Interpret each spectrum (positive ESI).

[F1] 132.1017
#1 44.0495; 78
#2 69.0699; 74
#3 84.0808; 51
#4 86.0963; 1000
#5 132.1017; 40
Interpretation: Composition C6H14NO2+; not identified further. Class: Carboxylic acids and derivatives. It comes off at 6.8 min. Collision energy 50.
Annotated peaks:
44.0495 C2H6N+ loss of C4H8O2
69.0699 C5H9+ loss of CH5NO2
84.0808 C5H10N+ loss of CH4O2
86.0963 C5H12N+ loss of CH2O2
132.1017 precursor

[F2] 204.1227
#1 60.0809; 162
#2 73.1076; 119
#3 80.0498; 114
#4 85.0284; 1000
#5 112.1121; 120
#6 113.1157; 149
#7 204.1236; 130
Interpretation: Composition C9H18NO4+; not identified further. It comes off at 6.8 min. Collision energy 50.
Annotated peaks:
60.0809 C3H10N+
80.0498 C5H6N+
85.0284 C4H5O2+
112.1121 C7H14N+ loss of C2H4O4
204.1236 precursor

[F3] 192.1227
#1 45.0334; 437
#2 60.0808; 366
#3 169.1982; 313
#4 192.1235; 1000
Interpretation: Composition C8H18NO4+; not identified further. It comes off at 6.8 min. Collision energy 50.
Annotated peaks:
45.0334 C2H5O+
60.0808 C3H10N+
192.1235 precursor

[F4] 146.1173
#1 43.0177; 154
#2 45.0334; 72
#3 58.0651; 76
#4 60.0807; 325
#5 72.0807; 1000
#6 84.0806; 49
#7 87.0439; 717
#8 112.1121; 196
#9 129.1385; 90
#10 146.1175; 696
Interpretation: Composition C7H16NO2+; not identified further. It comes off at 6.8 min. Collision energy 50.
Annotated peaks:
43.0177 C2H3O+
45.0334 C2H5O+
58.0651 C3H8N+ loss of C4H8O2
60.0807 C3H10N+ loss of C4H6O2
72.0807 C4H10N+ loss of C3H6O2
84.0806 C5H10N+ loss of C2H6O2
87.0439 C4H7O2+ loss of C3H9N
146.1175 precursor

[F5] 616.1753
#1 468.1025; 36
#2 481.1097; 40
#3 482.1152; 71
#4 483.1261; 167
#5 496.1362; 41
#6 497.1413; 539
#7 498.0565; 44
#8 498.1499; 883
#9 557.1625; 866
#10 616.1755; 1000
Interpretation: No annotation. It comes off at 6.8 min. Collision energy 50.

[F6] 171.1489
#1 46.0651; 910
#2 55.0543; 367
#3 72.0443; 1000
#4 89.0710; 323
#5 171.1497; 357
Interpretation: Likely formula C9H18N2O ([M+H]+, ion C9H19N2O+). Class: Organic carbonic acids and derivatives. It comes off at 6.8 min. Collision energy 50.
Annotated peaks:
46.0651 C2H8N+
55.0543 C4H7+
72.0443 C3H6NO+ loss of C6H13N
89.0710 C3H9N2O+ loss of C6H10
171.1497 precursor
Possible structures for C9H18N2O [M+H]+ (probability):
3-Cyclohexyl-1,1-dimethylurea, CN(C)C(=O)NC1CCCCC1 (31%)
something else (69%)

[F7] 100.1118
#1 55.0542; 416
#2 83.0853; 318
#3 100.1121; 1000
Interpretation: Composition C6H14N+; not identified further. It comes off at 6.8 min. Collision energy 50.
Annotated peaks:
55.0542 C4H7+ loss of C2H7N
83.0853 C6H11+ loss of NH3
100.1121 precursor

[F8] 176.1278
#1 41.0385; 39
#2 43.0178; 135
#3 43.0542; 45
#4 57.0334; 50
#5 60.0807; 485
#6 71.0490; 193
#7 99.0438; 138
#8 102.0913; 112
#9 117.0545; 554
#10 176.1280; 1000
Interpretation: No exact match. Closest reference: Carnitine, C[N+](C)(C)CC(O)CC(=O)[O-] ([M+H]+ 162.1125), shifted by +14.0157 (+CH2). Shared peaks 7, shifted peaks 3. Likely C8H17NO3, observed as [M+H]+. Suggests one more CH2 (methylated form or homolog). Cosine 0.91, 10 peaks. It comes off at 6.8 min. Collision energy 50.
Annotated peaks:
41.0385 C3H5+
43.0178 C2H3O+
43.0542 C3H7+
57.0334 C3H5O+
60.0807 C3H10N+
71.0490 C4H7O+
99.0438 C5H7O2+ loss of C3H11NO
102.0913 C5H12NO+ loss of C3H6O2
117.0545 C5H9O3+ loss of C3H9N
176.1280 precursor

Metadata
Instrument: Thermo Orbitrap Exploris 240
Sample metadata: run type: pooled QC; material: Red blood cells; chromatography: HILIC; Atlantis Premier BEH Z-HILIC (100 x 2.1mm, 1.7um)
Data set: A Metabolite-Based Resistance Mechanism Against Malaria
